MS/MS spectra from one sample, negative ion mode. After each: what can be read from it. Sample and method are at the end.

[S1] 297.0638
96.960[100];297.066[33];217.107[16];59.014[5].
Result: C10H17O8S-; most likely C10H18O8S as [M-H]-. No structure assigned. (p = 1.00). RT 3.2 min. Collision energy 30.
Peak formulas, by exact mass: 59.014: C2H3O2-; 96.960: HO4S-; 217.107: C10H17O5- (SO3 lost); 297.066: C10H17O8S- (precursor)

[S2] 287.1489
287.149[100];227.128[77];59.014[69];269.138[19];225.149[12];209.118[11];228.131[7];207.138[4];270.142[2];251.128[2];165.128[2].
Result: Composition C14H23O6-; not identified further. (p = 1.00). RT 3.2 min. Collision energy 30.
Peak formulas, by exact mass: 59.014: C2H3O2-; 207.138: C13H19O2- (CH4O4 lost); 209.118: C12H17O3- (C2H6O3 lost); 225.149: C13H21O3- (CH2O3 lost); 227.128: C12H19O4- (C2H4O2 lost); 269.138: C14H21O5- (H2O lost); 287.149: C14H23O6- (precursor)

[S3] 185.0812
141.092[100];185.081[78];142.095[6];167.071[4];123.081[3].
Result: C9H13O4-; most likely C9H14O4 as [M-H]-. No structure assigned. (p = 0.99). RT 3.2 min. Collision energy 30.
Peak formulas, by exact mass: 141.092: C8H13O2- (CO2 lost); 167.071: C9H11O3- (H2O lost); 185.081: C9H13O4- (precursor)
Ranked candidates for C9H14O4 [M-H]-: 1,1-Cyclopentanediacetic acid, O=C(O)CC1(CC(=O)O)CCCC1, p=0.16; 2-[3-(carboxymethyl)cyclopentyl]acetic acid, O=C(O)CC1CCC(CC(=O)O)C1, p=0.03; something else, p=0.81

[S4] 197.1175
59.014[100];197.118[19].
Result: Composition C11H17O3-; not identified further. May be an in-source fragment. (p = 0.99). RT 3.2 min. Collision energy 30.
Peak formulas, by exact mass: 59.014: C2H3O2-; 197.118: C11H17O3- (precursor)

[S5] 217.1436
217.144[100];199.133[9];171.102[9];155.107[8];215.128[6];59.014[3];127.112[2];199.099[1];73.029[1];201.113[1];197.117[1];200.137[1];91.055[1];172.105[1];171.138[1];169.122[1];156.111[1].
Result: Composition C11H21O4-; not identified further. (p = 1.00). RT 3.2 min. Collision energy 30.
Peak formulas, by exact mass: 59.014: C2H3O2-; 73.029: C3H5O2-; 91.055: C7H7-; 127.112: C8H15O- (C3H6O3 lost); 155.107: C9H15O2- (C2H6O2 lost); 169.122: C10H17O2- (CH4O2 lost); 171.102: C9H15O3- (C2H6O lost); 171.138: C10H19O2- (CH2O2 lost); 199.133: C11H19O3- (H2O lost); 201.113: C10H17O4- (CH4 lost); 217.144: C11H21O4- (precursor)

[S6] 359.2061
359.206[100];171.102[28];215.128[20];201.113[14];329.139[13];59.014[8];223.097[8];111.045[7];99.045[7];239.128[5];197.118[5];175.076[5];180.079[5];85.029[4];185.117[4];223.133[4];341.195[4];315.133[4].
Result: C18H31O7-; most likely C18H32O7 as [M-H]-. No structure assigned. (p = 0.93). RT 3.2 min. Collision energy 30.
Peak formulas, by exact mass: 59.014: C2H3O2-; 85.029: C4H5O2-; 99.045: C5H7O2-; 111.045: C6H7O2-; 171.102: C9H15O3-; 175.076: C11H11O2-; 180.079: C10H12O3-•; 185.117: C10H17O3-; 197.118: C11H17O3-; 201.113: C10H17O4-; 215.128: C11H19O4-; 223.133: C13H19O3-; 239.128: C13H19O4-; 341.195: C18H29O6- (H2O lost); 359.206: C18H31O7- (precursor)

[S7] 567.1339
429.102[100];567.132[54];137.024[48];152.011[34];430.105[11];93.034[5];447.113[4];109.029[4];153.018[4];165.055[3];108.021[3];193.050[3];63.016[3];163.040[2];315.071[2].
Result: Composition C25H27O15-; not identified further. (p = 1.00). RT 3.2 min. Collision energy 30.
Peak formulas, by exact mass: 93.034: C6H5O-; 137.024: C7H5O3-; 152.011: C7H4O4-•; 429.102: C18H21O12-; 447.113: C18H23O13-; 567.132: C25H27O15- (precursor)

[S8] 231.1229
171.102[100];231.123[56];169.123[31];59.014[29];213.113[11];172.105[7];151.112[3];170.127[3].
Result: Composition C11H19O5-; not identified further. (p = 1.00). RT 3.2 min. Collision energy 30.
Peak formulas, by exact mass: 59.014: C2H3O2-; 169.123: C10H17O2- (CH2O3 lost); 171.102: C9H15O3- (C2H4O2 lost); 213.113: C11H17O4- (H2O lost); 231.123: C11H19O5- (precursor)

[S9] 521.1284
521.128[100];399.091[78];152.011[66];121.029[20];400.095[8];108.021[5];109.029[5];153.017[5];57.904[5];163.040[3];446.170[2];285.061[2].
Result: Composition C24H25O13-; not identified further. (p = 0.99). RT 3.2 min. Collision energy 30.
Peak formulas, by exact mass: 109.029: C6H5O2-; 121.029: C7H5O2-; 152.011: C7H4O4-•; 399.091: C17H19O11-; 521.128: C24H25O13- (precursor)

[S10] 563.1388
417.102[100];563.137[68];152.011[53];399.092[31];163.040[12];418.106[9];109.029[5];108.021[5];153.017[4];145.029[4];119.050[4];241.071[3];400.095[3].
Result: C26H27O14-; most likely C26H28O14 as [M-H]-. No structure assigned. Class: Organooxygen compounds. (p = 1.00). RT 3.2 min. Collision energy 30.
Peak formulas, by exact mass: 109.029: C6H5O2-; 152.011: C7H4O4-•; 163.040: C9H7O3-; 399.092: C17H19O11-; 417.102: C17H21O12-; 563.137: C26H27O14- (precursor)
Ranked candidates for C26H28O14 [M-H]-: O=C(C=Cc1ccc(O)cc1)OCC1(O)COC(OC2C(Oc3ccc(O)c(C(=O)O)c3)OCC(O)C2O)C1O (in silico), p=0.19; O=C(C=Cc1ccc(O)cc1)OC1(CO)COC(OC2C(Oc3ccc(O)c(C(=O)O)c3)OCC(O)C2O)C1O (in silico), p=0.03; something else, p=0.78

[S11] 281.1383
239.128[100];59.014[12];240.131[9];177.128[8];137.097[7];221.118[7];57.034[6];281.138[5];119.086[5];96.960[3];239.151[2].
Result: C15H21O5-; most likely C15H22O5 as [M-H]-. No structure assigned. (p = 0.99). RT 3.2 min. Collision energy 30.
Peak formulas, by exact mass: 57.034: C3H5O-; 59.014: C2H3O2-; 119.086: C9H11-; 137.097: C9H13O-; 177.128: C12H17O-; 221.118: C13H17O3- (C2H4O2 lost); 239.128: C13H19O4- (C2H2O lost); 281.138: C15H21O5- (precursor)

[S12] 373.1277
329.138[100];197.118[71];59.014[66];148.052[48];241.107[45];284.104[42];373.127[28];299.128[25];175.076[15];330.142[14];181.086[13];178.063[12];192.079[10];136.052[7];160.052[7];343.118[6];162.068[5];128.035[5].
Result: C20H21O7-; most likely C20H22O7 as [M-H]-. No structure assigned. (p = 1.00). RT 3.2 min. Collision energy 30.
Peak formulas, by exact mass: 59.014: C2H3O2-; 148.052: C9H8O2-•; 175.076: C11H11O2-; 178.063: C10H10O3-•; 181.086: C10H13O3-; 192.079: C11H12O3-•; 241.107: C12H17O5-; 284.104: C17H16O4-•; 299.128: C18H19O4- (C2H2O3 lost); 329.138: C19H21O5- (CO2 lost); 343.118: C19H19O6- (CH2O lost); 373.127: C20H21O7- (precursor)
Ranked candidates for C20H22O7 [M-H]-: lariciresinoic acid, COc1cc(CC2COC(c3ccc(O)c(OC)c3)C2C(=O)O)ccc1O, p=0.07; isohydroxymatairesinol, COc1cc(CC2C(=O)OC(c3ccc(O)c(OC)c3)C2CO)ccc1O, p=0.06; something else, p=0.87

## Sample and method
Organism or sample type: Medicago sativa (alfalfa silage)
Acquired on: Thermo Orbitrap Exploris 120
Material: alfalfa silage
Method: negative mode
Treatment: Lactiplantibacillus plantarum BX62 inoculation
Sample metadata: factor: BX62 inoculation; chromatography: Reversed phase; Phenomenex Kinetex HILIC (50 x 2.1 mm, 2.6 μm)
Data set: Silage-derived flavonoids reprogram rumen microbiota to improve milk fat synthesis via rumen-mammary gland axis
